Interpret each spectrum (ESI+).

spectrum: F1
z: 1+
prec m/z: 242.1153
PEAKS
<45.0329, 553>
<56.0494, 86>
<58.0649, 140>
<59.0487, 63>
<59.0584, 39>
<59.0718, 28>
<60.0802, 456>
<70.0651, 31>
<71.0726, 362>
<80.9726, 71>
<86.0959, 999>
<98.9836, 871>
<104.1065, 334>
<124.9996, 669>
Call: The ion is C8H21NO5P+. It comes off at 841 s.
Candidates, with the chance of each: C[N+](C)(C)CCOP(=O)(O)OCCCO as [M]+, p=0.19 | CC(O)COP(=O)([O-])OCC[N+](C)(C)C as [M]+ (in silico), p=0.09 | something else, p=0.72
Peak assignments: m/z 45.0329 C2H5O+ | m/z 56.0494 C3H6N+ | m/z 58.0649 C3H8N+ | m/z 59.0487 C3H7O+ | m/z 60.0802 C3H10N+ | m/z 80.9726 H2O3P+ | m/z 86.0959 C5H12N+ | m/z 98.9836 H4O4P+ | m/z 104.1065 C5H14NO+ | m/z 124.9996 C2H6O4P+

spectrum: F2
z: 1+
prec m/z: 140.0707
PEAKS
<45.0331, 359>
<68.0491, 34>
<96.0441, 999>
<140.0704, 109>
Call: Best ion formula, uncertain: C7H10NO2+. It comes off at 696 s.
Peak assignments: m/z 45.0331 C2H5O+ | m/z 96.0441 C5H6NO+ | m/z 140.0704 C7H10NO2+ (precursor)

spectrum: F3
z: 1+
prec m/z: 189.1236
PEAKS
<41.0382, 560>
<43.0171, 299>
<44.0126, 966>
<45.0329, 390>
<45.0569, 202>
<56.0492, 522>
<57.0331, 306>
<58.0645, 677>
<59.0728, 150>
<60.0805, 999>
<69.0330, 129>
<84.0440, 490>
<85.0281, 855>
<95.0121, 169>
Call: The ion is C8H17N2O3+. Likely class: Carboxylic acids and derivatives. It comes off at 795 s.
Candidates, with the chance of each: DIBOA tetrahexose, C[N+](C)(C)C(CCC(N)=O)C(=O)[O-] as [M]+, p=0.09 | C[N+](C)(C)CC(CC(N)=O)C(=O)O as [M]+ (in silico), p=0.05 | something else, p=0.86
Peak assignments: m/z 41.0382 C3H5+ | m/z 43.0171 C2H3O+ | m/z 44.0126 CH2NO+ | m/z 45.0329 C2H5O+ | m/z 56.0492 C3H6N+ | m/z 57.0331 C3H5O+ | m/z 58.0645 C3H8N+ | m/z 60.0805 C3H10N+ | m/z 69.0330 C4H5O+ | m/z 84.0440 C4H6NO+ | m/z 85.0281 C4H5O2+ | m/z 95.0121 C5H3O2+

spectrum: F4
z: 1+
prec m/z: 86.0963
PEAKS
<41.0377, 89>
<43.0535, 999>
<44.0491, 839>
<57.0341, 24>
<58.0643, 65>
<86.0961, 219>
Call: Ion C5H12N+, likely [M+H]+ of C5H11N; structure open. It comes off at 712 s.
Candidates for C5H11N [M+H]+, with the chance of each: 1-propylaziridine, CCCN1CC1, p=0.05 | 3-methylbutan-1-imine, CC(C)CC=N, p=0.05 | pentan-2-imine, CCCC(C)=N, p=0.04 | something else, p=0.86
Peak assignments: m/z 41.0377 C3H5+ | m/z 43.0535 C3H7+ | m/z 44.0491 C2H6N+ | m/z 58.0643 C3H8N+ | m/z 86.0961 C5H12N+ (precursor)

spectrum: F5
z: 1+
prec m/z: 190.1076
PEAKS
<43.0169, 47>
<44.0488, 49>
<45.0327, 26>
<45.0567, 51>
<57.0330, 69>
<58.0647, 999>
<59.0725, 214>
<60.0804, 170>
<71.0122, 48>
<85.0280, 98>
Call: The ion is C8H16NO4+. It comes off at 883 s.
Peak assignments: m/z 43.0169 C2H3O+ | m/z 44.0488 C2H6N+ | m/z 57.0330 C3H5O+ | m/z 58.0647 C3H8N+ | m/z 60.0804 C3H10N+ | m/z 71.0122 C3H3O2+ | m/z 85.0280 C4H5O2+

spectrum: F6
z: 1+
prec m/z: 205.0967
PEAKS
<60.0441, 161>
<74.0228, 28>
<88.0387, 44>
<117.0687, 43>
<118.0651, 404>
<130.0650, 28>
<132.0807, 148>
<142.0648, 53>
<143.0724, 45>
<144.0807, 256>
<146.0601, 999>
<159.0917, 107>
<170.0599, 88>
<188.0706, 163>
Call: [M+H]+, C11H12N2O2, NC(Cc1c[nH]c2ccccc12)C(=O)O, Tryptophan [level 2]. It comes off at 776 s.
Peak assignments: m/z 74.0228 C2H4NO2+ | m/z 117.0687 C9H9+ | m/z 118.0651 C8H8N+ (*c1c[nH]c2ccccc12) | m/z 130.0650 C9H8N+ indolylmethyl (quinolinium) | m/z 132.0807 C9H10N+ (*Cc1c[nH]c2ccccc12) | m/z 142.0648 C10H8N+ | m/z 144.0807 C10H10N+ | m/z 146.0601 C9H8NO+ | m/z 159.0917 C10H11N2+ tryptophan immonium | m/z 170.0599 C11H8NO+ | m/z 188.0706 C11H10NO2+

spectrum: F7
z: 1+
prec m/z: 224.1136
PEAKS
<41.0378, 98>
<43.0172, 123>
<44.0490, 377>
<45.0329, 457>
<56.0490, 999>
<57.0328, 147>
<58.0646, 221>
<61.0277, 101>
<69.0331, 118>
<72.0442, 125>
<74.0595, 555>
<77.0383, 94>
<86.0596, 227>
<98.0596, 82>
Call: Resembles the [M+H]+ spectrum of Miglitol (OCCN1CC(O)C(O)C(O)C1CO, m/z 208.1179); the precursor differs by +O. Likely C8H17NO6, observed as [M+H]+. The scaffold is a hypothesis. It comes off at 965 s.
Peak assignments: m/z 41.0378 C3H5+ | m/z 43.0172 C2H3O+ | m/z 44.0490 C2H6N+ | m/z 45.0329 C2H5O+ | m/z 56.0490 C3H6N+ | m/z 57.0328 C3H5O+ | m/z 58.0646 C3H8N+ | m/z 61.0277 C2H5O2+ | m/z 69.0331 C4H5O+ | m/z 72.0442 C3H6NO+ | m/z 74.0595 C3H8NO+ | m/z 86.0596 C4H8NO+ | m/z 98.0596 C5H8NO+

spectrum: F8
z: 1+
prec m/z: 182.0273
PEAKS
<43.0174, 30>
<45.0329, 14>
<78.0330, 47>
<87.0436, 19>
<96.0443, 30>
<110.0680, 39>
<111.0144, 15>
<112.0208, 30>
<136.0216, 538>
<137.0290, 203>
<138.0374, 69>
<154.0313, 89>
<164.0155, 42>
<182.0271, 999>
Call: The ion is C8H8NO2S+. It comes off at 691 s.
Candidates for C8H7NO2S [M+H]+, with the chance of each: [1,3]thiazolo[3,2-a]pyridine-8a-carboxylic acid, O=C(O)C12C=CC=CN1C=CS2, p=0.08 | O=C(O)C1CSc2ncccc21 (in silico), p=0.05 | O=C([O-])C1CSc2cccc[n+]21 (in silico), p=0.04 | something else, p=0.83
Peak assignments: m/z 43.0174 C2H3O+ | m/z 78.0330 C5H4N+ | m/z 96.0443 C5H6NO+ | m/z 112.0208 C5H6NS+ | m/z 136.0216 C7H6NS+ | m/z 137.0290 C7H7NS+• | m/z 138.0374 C7H8NS+ | m/z 154.0313 C7H8NOS+ | m/z 164.0155 C8H6NOS+ | m/z 182.0271 C8H8NO2S+ (precursor)

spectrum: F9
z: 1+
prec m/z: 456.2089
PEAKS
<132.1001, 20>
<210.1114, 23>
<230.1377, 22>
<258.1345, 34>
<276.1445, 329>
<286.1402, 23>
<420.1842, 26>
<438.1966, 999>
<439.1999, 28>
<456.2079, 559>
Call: Ion C18H34NO12+, likely [M+H]+ of C18H33NO12; structure open. It comes off at 809 s.
Candidates for C18H33NO12 [M+H]+, with the chance of each: CC(C)CC(NCC1(O)OCC(O)C(OC2OC(CO)C(O)C(O)C2O)C1O)C(=O)O, p=0.30 | CC(C)CC(NCC1(O)OC(CO)C(OC2OC(CO)C(O)C(O)C2O)C1O)C(=O)O, p=0.20 | something else, p=0.50
Peak assignments: m/z 276.1445 C12H22NO6+ | m/z 438.1966 C18H32NO11+ | m/z 456.2079 C18H34NO12+ (precursor)

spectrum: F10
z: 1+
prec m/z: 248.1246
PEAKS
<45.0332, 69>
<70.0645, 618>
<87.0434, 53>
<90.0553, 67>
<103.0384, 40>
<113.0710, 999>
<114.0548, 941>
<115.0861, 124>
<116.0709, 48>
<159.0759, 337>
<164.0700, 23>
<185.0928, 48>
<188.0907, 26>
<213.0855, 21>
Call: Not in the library, but it fragments like Acetylcitrulline (CC(=O)NC(CCCNC(N)=O)C(=O)O) offset by +30.0106 = +CH2O. Likely C9H17N3O5, observed as [M+H]+. The link is tentative. It comes off at 743 s.
Peak assignments: m/z 70.0645 C4H8N+ | m/z 90.0553 C3H8NO2+ | m/z 113.0710 C5H9N2O+ | m/z 114.0548 C5H8NO2+ | m/z 115.0861 C5H11N2O+ | m/z 116.0709 C5H10NO2+ | m/z 159.0759 C6H11N2O3+ | m/z 213.0855 C9H13N2O4+

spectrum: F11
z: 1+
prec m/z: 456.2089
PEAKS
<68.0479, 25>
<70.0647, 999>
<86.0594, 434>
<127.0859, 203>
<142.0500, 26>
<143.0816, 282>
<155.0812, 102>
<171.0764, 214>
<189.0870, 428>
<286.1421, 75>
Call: Ion C19H30N5O8+, likely [M+H]+ of C19H29N5O8; structure open. It comes off at 901 s.
Peak assignments: m/z 70.0647 C4H8N+ | m/z 86.0594 C4H8NO+ | m/z 127.0859 C6H11N2O+ | m/z 143.0816 C6H11N2O2+ | m/z 155.0812 C7H11N2O2+ | m/z 171.0764 C7H11N2O3+ | m/z 189.0870 C7H13N2O4+ | m/z 286.1421 C17H20NO3+

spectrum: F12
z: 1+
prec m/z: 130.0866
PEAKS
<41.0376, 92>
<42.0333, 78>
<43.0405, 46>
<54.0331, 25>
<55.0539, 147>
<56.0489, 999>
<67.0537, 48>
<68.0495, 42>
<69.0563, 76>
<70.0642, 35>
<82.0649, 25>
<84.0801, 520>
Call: Ion C6H12NO2+, likely [M+H]+ of C6H11NO2; structure open. Likely class: Carboxylic acids and derivatives. It comes off at 829 s.
Candidates for C6H11NO2 [M+H]+, with the chance of each: Pipecolic acid, O=C(O)C1CCCCN1, p=0.42 | 3-propylaziridine-2-carboxylic acid, CCCC1NC1C(=O)O, p=0.03 | something else, p=0.55
Peak assignments: m/z 41.0376 C3H5+ | m/z 42.0333 C2H4N+ | m/z 55.0539 C4H7+ | m/z 56.0489 C3H6N+ | m/z 67.0537 C5H7+ | m/z 68.0495 C4H6N+ | m/z 84.0801 C5H10N+

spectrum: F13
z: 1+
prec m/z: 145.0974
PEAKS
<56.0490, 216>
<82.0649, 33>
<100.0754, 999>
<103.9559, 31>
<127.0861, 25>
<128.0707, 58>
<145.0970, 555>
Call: The ion is C6H13N2O2+. It comes off at 974 s.
Peak assignments: m/z 56.0490 C3H6N+ | m/z 100.0754 C5H10NO+ | m/z 128.0707 C6H10NO2+ | m/z 145.0970 C6H13N2O2+ (precursor)

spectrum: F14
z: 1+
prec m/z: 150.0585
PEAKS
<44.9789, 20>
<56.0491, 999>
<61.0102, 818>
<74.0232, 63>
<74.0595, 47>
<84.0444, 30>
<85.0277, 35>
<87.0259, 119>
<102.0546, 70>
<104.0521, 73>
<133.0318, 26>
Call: C5H11NO2S, seen as [M+H]+. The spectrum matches Methionine, CSCCC(N)C(=O)O (MSI level 2). A positional isomer or stereoisomer could give the same spectrum. Belongs to Carboxylic acids and derivatives. It comes off at 773 s.
Peak assignments: m/z 56.0491 C3H6N+ | m/z 61.0102 C2H5S+ | m/z 74.0232 C2H4NO2+ | m/z 74.0595 C3H8NO+ | m/z 84.0444 C4H6NO+ | m/z 85.0277 C4H5O2+ | m/z 87.0259 C4H7S+ | m/z 102.0546 C4H8NO2+ | m/z 104.0521 C4H10NS+ | m/z 133.0318 C5H9O2S+

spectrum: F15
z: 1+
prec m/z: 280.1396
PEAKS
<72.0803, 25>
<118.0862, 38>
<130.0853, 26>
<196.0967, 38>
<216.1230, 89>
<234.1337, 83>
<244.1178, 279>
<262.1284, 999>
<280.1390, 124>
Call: Ion C11H22NO7+, likely [M+H]+ of C11H21NO7; structure open. Likely class: Carboxylic acids and derivatives. It comes off at 729 s.
Candidates for C11H21NO7 [M+H]+, with the chance of each: CC(C)C(NCC(=O)C(O)C(O)C(O)CO)C(=O)O, p=0.10 | N-(1-Deoxy-1-fructosyl)valine, CC(C)C(NCC1(O)OC(CO)C(O)C1O)C(=O)O, p=0.08 | N-(1-deoxy-fructopyranos-1-yl)-valine betaine, CC(C)C(NCC1(O)OCC(O)C(O)C1O)C(=O)O, p=0.08 | something else, p=0.74
Peak assignments: m/z 216.1230 C10H18NO4+ | m/z 234.1337 C10H20NO5+ | m/z 244.1178 C11H18NO5+ | m/z 262.1284 C11H20NO6+ | m/z 280.1390 C11H22NO7+ (precursor)

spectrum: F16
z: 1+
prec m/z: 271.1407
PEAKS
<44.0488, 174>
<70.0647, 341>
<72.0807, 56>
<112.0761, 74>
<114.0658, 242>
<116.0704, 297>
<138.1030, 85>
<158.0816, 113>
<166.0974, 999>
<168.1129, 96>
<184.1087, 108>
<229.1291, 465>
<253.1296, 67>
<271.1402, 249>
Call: Ion C11H19N4O4+, likely [M+H]+ of C11H18N4O4; structure open. Likely class: Carboxylic acids and derivatives. It comes off at 682 s.
Candidates for C11H18N4O4 [M+H]+, with the chance of each: CC(=O)NC(CCCN=C1NC(=O)C(C)N1)C(=O)O (in silico), p=0.20 | something else, p=0.80
Peak assignments: m/z 44.0488 C2H6N+ | m/z 70.0647 C4H8N+ | m/z 72.0807 C4H10N+ | m/z 112.0761 C6H10NO+ | m/z 114.0658 C4H8N3O+ | m/z 116.0704 C5H10NO2+ | m/z 138.1030 C7H12N3+ | m/z 158.0816 C7H12NO3+ | m/z 166.0974 C8H12N3O+ | m/z 168.1129 C8H14N3O+ | m/z 229.1291 C9H17N4O3+ | m/z 253.1296 C11H17N4O3+ | m/z 271.1402 C11H19N4O4+ (precursor)

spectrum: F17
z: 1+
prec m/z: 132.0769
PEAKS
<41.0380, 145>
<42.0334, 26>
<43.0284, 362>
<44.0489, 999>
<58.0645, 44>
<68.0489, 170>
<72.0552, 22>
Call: Ion C4H10N3O2+, likely [M+H]+ of C4H9N3O2; structure open. Likely class: Carboxylic acids and derivatives. It comes off at 990 s.
Candidates for C4H9N3O2 [M+H]+, with the chance of each: Creatine, CN(CC(=O)O)C(=N)N, p=0.39 | something else, p=0.61
Peak assignments: m/z 41.0380 C3H5+ | m/z 44.0489 C2H6N+ | m/z 58.0645 C3H8N+

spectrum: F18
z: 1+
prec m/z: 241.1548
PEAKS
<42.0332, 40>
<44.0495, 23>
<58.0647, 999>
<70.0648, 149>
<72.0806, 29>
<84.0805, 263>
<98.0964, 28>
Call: The ion is C12H21N2O3+. Likely class: Carboxylic acids and derivatives. It comes off at 622 s.
Candidates, with the chance of each: N,N-dimethyl-prolyl-proline, C[N+]1(C)CCCC1C(=O)N1CCCC1C(=O)O as [M]+, p=0.30 | CN(C)CCC=CC(=O)N1CCCC1C(=O)O as [M+H]+ (in silico), p=0.03 | something else, p=0.67
Peak assignments: m/z 42.0332 C2H4N+ | m/z 58.0647 C3H8N+ | m/z 70.0648 C4H8N+ | m/z 84.0805 C5H10N+

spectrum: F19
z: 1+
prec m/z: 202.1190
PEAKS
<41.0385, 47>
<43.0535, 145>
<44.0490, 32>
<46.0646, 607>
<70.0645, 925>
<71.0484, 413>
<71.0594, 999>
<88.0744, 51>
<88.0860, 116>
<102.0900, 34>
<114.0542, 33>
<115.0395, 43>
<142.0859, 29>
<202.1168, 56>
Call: Ion C8H16N3O3+, likely [M+H]+ of C8H15N3O3; structure open. Likely class: Carboxylic acids and derivatives. It comes off at 723 s.
Candidates for C8H15N3O3 [M+H]+, with the chance of each: 2-Oxo-5-(3,3-dimethylguanidine-1-yl)pentanoic acid, CN(C)C(N)=NCCCC(=O)C(=O)O, p=0.34 | 5-(3,3'-dimethylguanidino)-2-oxopentanoate, CN=C(NC)NCCCC(=O)C(=O)O, p=0.26 | CN(C)NC=NCCCC(=O)C(=O)O, p=0.05 | something else, p=0.35
Peak assignments: m/z 41.0385 C3H5+ | m/z 43.0535 C3H7+ | m/z 46.0646 C2H8N+ | m/z 70.0645 C4H8N+ | m/z 71.0484 C4H7O+ | m/z 71.0594 C3H7N2+ | m/z 88.0860 C3H10N3+ | m/z 115.0395 C5H7O3+ | m/z 202.1168 C8H16N3O3+ (precursor)

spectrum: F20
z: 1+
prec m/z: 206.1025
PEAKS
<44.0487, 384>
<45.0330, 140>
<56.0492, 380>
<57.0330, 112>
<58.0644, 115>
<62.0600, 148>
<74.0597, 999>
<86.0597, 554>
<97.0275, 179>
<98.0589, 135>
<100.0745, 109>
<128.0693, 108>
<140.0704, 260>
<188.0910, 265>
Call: The ion is C8H16NO5+. It comes off at 954 s.
Candidates for C8H17NO6 [M+H-H2O]+, with the chance of each: O=CC(NCCO)C(O)C(O)C(O)CO (in silico), p=0.11 | O=C(CNCCO)C(O)C(O)C(O)CO (in silico), p=0.04 | something else, p=0.85
Peak assignments: m/z 44.0487 C2H6N+ | m/z 45.0330 C2H5O+ | m/z 56.0492 C3H6N+ | m/z 57.0330 C3H5O+ | m/z 58.0644 C3H8N+ | m/z 62.0600 C2H8NO+ | m/z 74.0597 C3H8NO+ | m/z 86.0597 C4H8NO+ | m/z 97.0275 C5H5O2+ | m/z 98.0589 C5H8NO+ | m/z 100.0745 C5H10NO+ | m/z 128.0693 C6H10NO2+ | m/z 140.0704 C7H10NO2+ | m/z 188.0910 C8H14NO4+

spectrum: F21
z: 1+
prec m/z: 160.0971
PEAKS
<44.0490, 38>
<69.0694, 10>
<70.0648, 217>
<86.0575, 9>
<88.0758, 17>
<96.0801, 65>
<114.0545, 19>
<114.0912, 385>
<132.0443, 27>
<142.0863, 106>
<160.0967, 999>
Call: Ion C7H14NO3+, likely [M+H]+ of C7H13NO3; structure open. It comes off at 816 s.
Candidates for C7H13NO3 [M+H]+, with the chance of each: Medicanine, O=C(O)C1CCN1CCCO, p=0.10 | something else, p=0.90
Peak assignments: m/z 44.0490 C2H6N+ | m/z 70.0648 C4H8N+ | m/z 88.0758 C4H10NO+ | m/z 96.0801 C6H10N+ | m/z 114.0545 C5H8NO2+ | m/z 114.0912 C6H12NO+ | m/z 142.0863 C7H12NO2+ | m/z 160.0967 C7H14NO3+ (precursor)

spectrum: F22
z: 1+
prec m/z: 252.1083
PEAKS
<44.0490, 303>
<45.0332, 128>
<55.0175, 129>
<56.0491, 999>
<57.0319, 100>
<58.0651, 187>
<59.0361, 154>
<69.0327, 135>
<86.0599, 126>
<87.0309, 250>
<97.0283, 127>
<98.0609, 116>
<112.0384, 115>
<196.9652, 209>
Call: Ion C9H18NO7+, likely [M+H]+ of C9H17NO7; structure open. It comes off at 978 s.
Candidates for C9H17NO7 [M+H]+, with the chance of each: CC(OC(C(N)C=O)C(O)C(O)CO)C(=O)O, p=0.15 | CC(NC(C=O)C(O)C(O)C(O)CO)C(=O)O, p=0.10 | N-(1-deoxy-fructopyranos-1-yl)-alanine betaine, CC(NCC1(O)OCC(O)C(O)C1O)C(=O)O, p=0.04 | something else, p=0.71
Peak assignments: m/z 44.0490 C2H6N+ | m/z 45.0332 C2H5O+ | m/z 55.0175 C3H3O+ | m/z 56.0491 C3H6N+ | m/z 58.0651 C3H8N+ | m/z 69.0327 C4H5O+ | m/z 86.0599 C4H8NO+ | m/z 97.0283 C5H5O2+ | m/z 112.0384 C5H6NO2+

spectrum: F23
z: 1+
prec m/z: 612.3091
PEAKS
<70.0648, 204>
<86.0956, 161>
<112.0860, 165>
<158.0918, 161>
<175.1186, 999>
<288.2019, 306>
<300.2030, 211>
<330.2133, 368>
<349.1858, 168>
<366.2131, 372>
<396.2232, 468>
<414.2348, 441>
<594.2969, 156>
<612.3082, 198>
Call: Level 4: C31H39F2N7O4 | [M+H]+. It comes off at 945 s.
Peak assignments: m/z 70.0648 C4H8N+ | m/z 86.0956 C5H12N+ | m/z 112.0860 C5H10N3+ | m/z 158.0918 C6H12N3O2+ | m/z 175.1186 C6H15N4O2+ | m/z 288.2019 C12H26N5O3+ | m/z 330.2133 C14H28N5O4+ | m/z 349.1858 C17H25N4O4+ | m/z 366.2131 C17H28N5O4+ | m/z 396.2232 C24H28F2N3+ | m/z 414.2348 C24H30F2N3O+ | m/z 594.2969 C31H38F2N7O3+ | m/z 612.3082 C31H40F2N7O4+ (precursor)

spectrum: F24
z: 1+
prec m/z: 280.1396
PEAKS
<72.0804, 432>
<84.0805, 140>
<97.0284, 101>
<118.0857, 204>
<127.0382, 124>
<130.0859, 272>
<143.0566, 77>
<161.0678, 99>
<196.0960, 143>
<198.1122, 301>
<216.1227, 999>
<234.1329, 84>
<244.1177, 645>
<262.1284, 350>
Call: Level 3: related to the [M+H]+ ion of a known compound, CC(C)(C)C(N)C(=O)OCC(=O)C(O)C(O)C(O)CO, with -CH2 (-14.0157 Da). Ion C11H22NO7+, neutral C11H21NO7. Suggests one CH2 fewer (demethylated form or lower homolog). The formula is firmer than the structure. It comes off at 761 s.
Peak assignments: m/z 72.0804 C4H10N+ | m/z 84.0805 C5H10N+ | m/z 97.0284 C5H5O2+ | m/z 118.0857 C5H12NO2+ | m/z 130.0859 C6H12NO2+ | m/z 196.0960 C10H14NO3+ | m/z 198.1122 C10H16NO3+ | m/z 216.1227 C10H18NO4+ | m/z 234.1329 C10H20NO5+ | m/z 244.1177 C11H18NO5+ | m/z 262.1284 C11H20NO6+

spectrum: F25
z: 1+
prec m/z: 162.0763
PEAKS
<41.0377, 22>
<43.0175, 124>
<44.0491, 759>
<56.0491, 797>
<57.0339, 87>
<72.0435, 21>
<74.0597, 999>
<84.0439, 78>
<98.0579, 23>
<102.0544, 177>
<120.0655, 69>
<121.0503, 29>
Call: Ion C6H12NO4+, likely [M+H]+ of C6H11NO4; structure open. Likely class: Carboxylic acids and derivatives. It comes off at 664 s.
Candidates for C6H11NO4 [M+H]+, with the chance of each: 2-acetamido-4-hydroxybutanoic acid, CC(=O)NC(CCO)C(=O)O, p=0.40 | something else, p=0.60
Peak assignments: m/z 43.0175 C2H3O+ | m/z 44.0491 C2H6N+ | m/z 56.0491 C3H6N+ | m/z 57.0339 C3H5O+ | m/z 74.0597 C3H8NO+ | m/z 84.0439 C4H6NO+ | m/z 102.0544 C4H8NO2+ | m/z 120.0655 C4H10NO3+

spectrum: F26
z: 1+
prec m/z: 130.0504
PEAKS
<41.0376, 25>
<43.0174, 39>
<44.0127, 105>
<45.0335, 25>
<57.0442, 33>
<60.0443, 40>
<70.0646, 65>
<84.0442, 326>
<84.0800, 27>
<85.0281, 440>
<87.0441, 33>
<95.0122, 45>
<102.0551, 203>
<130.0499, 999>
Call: The ion is C5H8NO3+. Possibly formed in the source. It comes off at 801 s.
Peak assignments: m/z 41.0376 C3H5+ | m/z 43.0174 C2H3O+ | m/z 44.0127 CH2NO+ | m/z 45.0335 C2H5O+ | m/z 60.0443 C2H6NO+ | m/z 84.0442 C4H6NO+ | m/z 85.0281 C4H5O2+ | m/z 87.0441 C4H7O2+ | m/z 95.0122 C5H3O2+ | m/z 102.0551 C4H8NO2+ | m/z 130.0499 C5H8NO3+ (precursor)

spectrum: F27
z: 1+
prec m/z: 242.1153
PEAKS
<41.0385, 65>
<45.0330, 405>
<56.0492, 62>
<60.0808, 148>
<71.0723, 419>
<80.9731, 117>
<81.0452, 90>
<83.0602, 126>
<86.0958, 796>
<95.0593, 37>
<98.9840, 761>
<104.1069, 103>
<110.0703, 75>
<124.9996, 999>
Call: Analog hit: Glycero-3-phosphocholine | C[N+](C)(C)CCOP(=O)([O-])OCC(O)CO | [M+H]+ | delta -15.9949 | -O. Ion C8H21NO5P+, neutral C8H20NO5P. Suggests one oxygen fewer (a deoxy form). The link is tentative. It comes off at 874 s.
Peak assignments: m/z 41.0385 C3H5+ | m/z 45.0330 C2H5O+ | m/z 56.0492 C3H6N+ | m/z 60.0808 C3H10N+ | m/z 80.9731 H2O3P+ | m/z 86.0958 C5H12N+ | m/z 98.9840 H4O4P+ | m/z 104.1069 C5H14NO+ | m/z 124.9996 C2H6O4P+

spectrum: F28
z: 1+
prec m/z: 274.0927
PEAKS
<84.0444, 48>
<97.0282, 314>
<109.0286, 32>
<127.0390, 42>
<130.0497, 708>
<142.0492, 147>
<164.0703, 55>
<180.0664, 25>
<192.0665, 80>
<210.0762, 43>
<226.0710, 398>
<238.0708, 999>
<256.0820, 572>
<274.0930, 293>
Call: The ion is C11H16NO7+. Likely class: Carboxylic acids and derivatives. It comes off at 877 s.
Candidates for C11H17NO8 [M+H-H2O]+, with the chance of each: N-Fructosyl pyroglutamate, O=C(O)C1CCC(=O)N1CC1(O)OC(CO)C(O)C1O, p=0.12 | O=C(O)C1CCC(=O)N1CC1(O)OCC(O)C(O)C1O, p=0.07 | O=C(CN1C(=O)CCC1C(=O)O)C(O)C(O)C(O)CO, p=0.04 | something else, p=0.77
Peak assignments: m/z 84.0444 C4H6NO+ | m/z 97.0282 C5H5O2+ | m/z 127.0390 C6H7O3+ | m/z 130.0497 C5H8NO3+ | m/z 142.0492 C6H8NO3+ | m/z 164.0703 C9H10NO2+ | m/z 210.0762 C10H12NO4+ | m/z 226.0710 C10H12NO5+ | m/z 238.0708 C11H12NO5+ | m/z 256.0820 C11H14NO6+ | m/z 274.0930 C11H16NO7+ (precursor)

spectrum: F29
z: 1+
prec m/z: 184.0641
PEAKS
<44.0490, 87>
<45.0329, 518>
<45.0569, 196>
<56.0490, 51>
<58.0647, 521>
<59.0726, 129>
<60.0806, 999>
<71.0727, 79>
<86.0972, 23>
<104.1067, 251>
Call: The ion is C5H14NO4S+. Likely class: Organic sulfuric acids and derivatives. It comes off at 745 s.
Peak assignments: m/z 44.0490 C2H6N+ | m/z 45.0329 C2H5O+ | m/z 56.0490 C3H6N+ | m/z 58.0647 C3H8N+ | m/z 60.0806 C3H10N+ | m/z 104.1067 C5H14NO+

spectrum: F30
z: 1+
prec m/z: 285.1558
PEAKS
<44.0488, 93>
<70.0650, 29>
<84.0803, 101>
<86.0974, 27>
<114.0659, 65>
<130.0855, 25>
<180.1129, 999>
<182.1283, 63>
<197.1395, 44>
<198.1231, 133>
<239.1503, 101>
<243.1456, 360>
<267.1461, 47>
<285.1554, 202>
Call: Ion C12H21N4O4+, likely [M+H]+ of C12H20N4O4; structure open. Likely class: Carboxylic acids and derivatives. It comes off at 632 s.
Peak assignments: m/z 44.0488 C2H6N+ | m/z 84.0803 C5H10N+ | m/z 114.0659 C4H8N3O+ | m/z 180.1129 C9H14N3O+ | m/z 182.1283 C9H16N3O+ | m/z 197.1395 C9H17N4O+ | m/z 198.1231 C9H16N3O2+ | m/z 239.1503 C11H19N4O2+ | m/z 285.1554 C12H21N4O4+ (precursor)

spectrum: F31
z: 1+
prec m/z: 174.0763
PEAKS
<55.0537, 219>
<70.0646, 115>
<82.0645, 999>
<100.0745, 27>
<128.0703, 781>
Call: Ion C7H12NO4+, likely [M+H]+ of C7H11NO4; structure open. It comes off at 904 s.
Peak assignments: m/z 55.0537 C4H7+ | m/z 70.0646 C4H8N+ | m/z 82.0645 C5H8N+ | m/z 128.0703 C6H10NO2+

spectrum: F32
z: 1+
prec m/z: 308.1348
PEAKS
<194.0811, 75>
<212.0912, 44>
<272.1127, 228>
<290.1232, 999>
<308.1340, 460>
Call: Ion C12H22NO8+, likely [M+H]+ of C12H21NO8; structure open. It comes off at 756 s.
Peak assignments: m/z 194.0811 C10H12NO3+ | m/z 212.0912 C10H14NO4+ | m/z 272.1127 C12H18NO6+ | m/z 290.1232 C12H20NO7+ | m/z 308.1340 C12H22NO8+ (precursor)

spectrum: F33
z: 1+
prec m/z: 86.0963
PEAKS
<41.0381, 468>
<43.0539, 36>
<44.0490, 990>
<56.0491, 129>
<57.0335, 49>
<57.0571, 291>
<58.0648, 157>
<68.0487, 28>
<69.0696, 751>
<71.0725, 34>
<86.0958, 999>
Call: Ion C5H12N+, likely [M+H]+ of C5H11N; structure open. It comes off at 746 s.
Candidates for C5H11N [M+H]+, with the chance of each: pentan-2-imine, CCCC(C)=N, p=0.14 | 2-methylbutan-1-imine, CCC(C)C=N, p=0.03 | something else, p=0.83
Peak assignments: m/z 41.0381 C3H5+ | m/z 44.0490 C2H6N+ | m/z 56.0491 C3H6N+ | m/z 58.0648 C3H8N+ | m/z 69.0696 C5H9+ | m/z 86.0958 C5H12N+ (precursor)

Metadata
Sample origin: Mus musculus
Acquired on: Agilent 6545 series quadrupole
Strain: C57BL/6
Material: feces
Mouse group: A
Time: day 9
Data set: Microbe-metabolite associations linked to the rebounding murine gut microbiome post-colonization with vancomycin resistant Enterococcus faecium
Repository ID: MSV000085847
